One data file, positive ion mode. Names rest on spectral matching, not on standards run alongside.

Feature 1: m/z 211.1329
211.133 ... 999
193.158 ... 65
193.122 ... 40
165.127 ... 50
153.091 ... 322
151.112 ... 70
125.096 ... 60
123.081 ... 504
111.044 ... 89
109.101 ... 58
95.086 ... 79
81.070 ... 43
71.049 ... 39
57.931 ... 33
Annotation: Composition C12H19O3+; not identified further. Confidence 1.00. RT = 23.3 min Energy setting: 30.
Annotated peaks: 211.133 C12H19O3+ precursor | 193.122 C12H17O2+ (H2O lost) | 165.127 C11H17O+ (CH2O2 lost) | 153.091 C9H13O2+ (C3H6O lost) | 151.112 C10H15O+ (C2H4O2 lost) | 125.096 C8H13O+ (C4H6O2 lost) | 123.081 C8H11O+ (C4H8O2 lost) | 111.044 C6H7O2+ | 109.101 C8H13+ | 95.086 C7H11+ | 81.070 C6H9+ | 71.049 C4H7O+

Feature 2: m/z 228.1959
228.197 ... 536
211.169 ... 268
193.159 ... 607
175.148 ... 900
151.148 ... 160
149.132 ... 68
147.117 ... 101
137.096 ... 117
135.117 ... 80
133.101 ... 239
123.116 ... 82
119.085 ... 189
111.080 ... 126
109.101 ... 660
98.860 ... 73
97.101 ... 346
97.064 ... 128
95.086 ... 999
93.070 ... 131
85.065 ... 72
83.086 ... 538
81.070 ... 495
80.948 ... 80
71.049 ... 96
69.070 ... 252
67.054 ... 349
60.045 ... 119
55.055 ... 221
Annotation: Composition C13H26NO2+; not identified further. Likely class: Fatty Acyls. Confidence 1.00. RT = 23.3 min Energy setting: 30.
Annotated peaks: 228.197 C13H26NO2+ precursor | 211.169 C13H23O2+ (NH3 lost) | 193.159 C13H21O+ (H2O + NH3 lost) | 175.148 C13H19+ (2 H2O + NH3 lost) | 151.148 C11H19+ (C2H7NO2 lost) | 149.132 C11H17+ (C2H9NO2 lost) | 147.117 C11H15+ (C2H11NO2 lost) | 135.117 C10H15+ (C3H11NO2 lost) | 133.101 C10H13+ (C3H13NO2 lost) | 123.116 C9H15+ | 119.085 C9H11+ | 111.080 C7H11O+ | 109.101 C8H13+ | 97.101 C7H13+ | 97.064 C6H9O+ | 95.086 C7H11+ | 93.070 C7H9+ | 85.065 C5H9O+ | 83.086 C6H11+ | 81.070 C6H9+ | 71.049 C4H7O+ | 69.070 C5H9+ | 67.054 C5H7+ | 60.045 C2H6NO+ | 55.055 C4H7+

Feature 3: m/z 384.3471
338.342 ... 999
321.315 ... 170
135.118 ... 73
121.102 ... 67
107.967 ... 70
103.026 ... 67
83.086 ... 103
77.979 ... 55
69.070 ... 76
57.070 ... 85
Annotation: C23H46NO3+; most likely C23H45NO3 as [M+H]+. No structure assigned. Confidence 0.96. RT = 23.3 min Energy setting: 30.
Annotated peaks: 338.342 C22H44NO+ (CH2O2 lost) | 321.315 C22H41O+ (CH5NO2 lost) | 121.102 C9H13+ | 83.086 C6H11+ | 69.070 C5H9+ | 57.070 C4H9+

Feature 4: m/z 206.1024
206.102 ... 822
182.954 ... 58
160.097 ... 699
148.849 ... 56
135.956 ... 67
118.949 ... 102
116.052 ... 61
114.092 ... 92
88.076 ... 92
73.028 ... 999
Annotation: C8H16NO5+; most likely C8H15NO5 as [M+H]+. No structure assigned. Likely class: Carboxylic acids and derivatives. Confidence 0.88. RT = 23.2 min Energy setting: 30.
Ranked candidates for C8H15NO5 [M+H]+: O=COCCN(CCO)CCOC=O (in silico) (0.12) | none of these (0.88)
Annotated peaks: 206.102 C8H16NO5+ precursor | 160.097 C7H14NO3+ (CH2O2 lost) | 114.092 C6H12NO+ (C2H4O4 lost) | 88.076 C4H10NO+ | 73.028 C3H5O2+

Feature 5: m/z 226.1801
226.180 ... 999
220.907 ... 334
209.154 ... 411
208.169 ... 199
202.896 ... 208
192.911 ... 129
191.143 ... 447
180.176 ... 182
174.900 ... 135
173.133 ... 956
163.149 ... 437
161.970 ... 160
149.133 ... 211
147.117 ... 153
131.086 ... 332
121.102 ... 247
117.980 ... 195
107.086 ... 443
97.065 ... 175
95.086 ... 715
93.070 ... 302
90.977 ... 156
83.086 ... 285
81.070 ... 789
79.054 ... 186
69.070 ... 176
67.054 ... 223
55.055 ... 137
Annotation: Composition C13H24NO2+; not identified further. Confidence 0.98. RT = 23.3 min Energy setting: 30.
Annotated peaks: 226.180 C13H24NO2+ precursor | 209.154 C13H21O2+ (NH3 lost) | 208.169 C13H22NO+ (H2O lost) | 191.143 C13H19O+ (H2O + NH3 lost) | 180.176 C12H22N+ (CH2O2 lost) | 173.133 C13H17+ (2 H2O + NH3 lost) | 163.149 C12H19+ (CH5NO2 lost) | 149.133 C11H17+ (C2H7NO2 lost) | 147.117 C11H15+ (C2H9NO2 lost) | 131.086 C10H11+ (C3H13NO2 lost) | 121.102 C9H13+ | 107.086 C8H11+ | 97.065 C6H9O+ | 95.086 C7H11+ | 93.070 C7H9+ | 83.086 C6H11+ | 81.070 C6H9+ | 79.054 C6H7+ | 69.070 C5H9+ | 67.054 C5H7+ | 55.055 C4H7+

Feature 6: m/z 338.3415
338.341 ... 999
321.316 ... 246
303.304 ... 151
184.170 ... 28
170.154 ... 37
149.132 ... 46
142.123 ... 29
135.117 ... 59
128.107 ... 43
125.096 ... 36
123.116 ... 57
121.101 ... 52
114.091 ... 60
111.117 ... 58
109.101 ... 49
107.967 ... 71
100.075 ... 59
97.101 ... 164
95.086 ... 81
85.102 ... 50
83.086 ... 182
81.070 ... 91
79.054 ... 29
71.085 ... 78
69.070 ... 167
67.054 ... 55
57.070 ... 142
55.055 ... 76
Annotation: [M+H]+ of FA 22:1 amide, C22H43NO; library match, given at the level the spectrum supports. Possibly an in-source product of scan 3. RT = 23.2 min Energy setting: 30.
Annotated peaks: 338.341 C22H44NO+ precursor | 321.316 C22H41O+ (NH3 lost) | 184.170 C11H22NO+ | 170.154 C10H20NO+ | 149.132 C11H17+ | 142.123 C8H16NO+ | 135.117 C10H15+ | 128.107 C7H14NO+ | 125.096 C8H13O+ | 123.116 C9H15+ | 121.101 C9H13+ | 114.091 C6H12NO+ | 111.117 C8H15+ | 109.101 C8H13+ | 100.075 C5H10NO+ | 97.101 C7H13+ | 95.086 C7H11+ | 85.102 C6H13+ | 83.086 C6H11+ | 81.070 C6H9+ | 71.085 C5H11+ | 69.070 C5H9+ | 67.054 C5H7+ | 57.070 C4H9+ | 55.055 C4H7+

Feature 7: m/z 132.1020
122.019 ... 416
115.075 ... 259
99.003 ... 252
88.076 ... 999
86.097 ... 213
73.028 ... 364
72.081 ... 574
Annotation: Composition C6H14NO2+; not identified further. Confidence 1.00. RT = 23.3 min Energy setting: 30.
Annotated peaks: 115.075 C6H11O2+ (NH3 lost) | 88.076 C4H10NO+ (C2H4O lost) | 86.097 C5H12N+ (CH2O2 lost) | 73.028 C3H5O2+ (C3H9N lost) | 72.081 C4H10N+ (C2H4O2 lost)

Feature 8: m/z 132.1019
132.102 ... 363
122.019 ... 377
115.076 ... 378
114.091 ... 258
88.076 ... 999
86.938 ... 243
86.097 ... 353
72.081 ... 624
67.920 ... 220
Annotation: Composition C6H14NO2+; not identified further. Confidence 0.99. RT = 23.2 min Energy setting: 30.
Annotated peaks: 132.102 C6H14NO2+ precursor | 115.076 C6H11O2+ (NH3 lost) | 114.091 C6H12NO+ (H2O lost) | 88.076 C4H10NO+ (C2H4O lost) | 86.097 C5H12N+ (CH2O2 lost) | 72.081 C4H10N+ (C2H4O2 lost)

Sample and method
Mass spectrometer: Thermo Q Exactive Orbitrap
Sample: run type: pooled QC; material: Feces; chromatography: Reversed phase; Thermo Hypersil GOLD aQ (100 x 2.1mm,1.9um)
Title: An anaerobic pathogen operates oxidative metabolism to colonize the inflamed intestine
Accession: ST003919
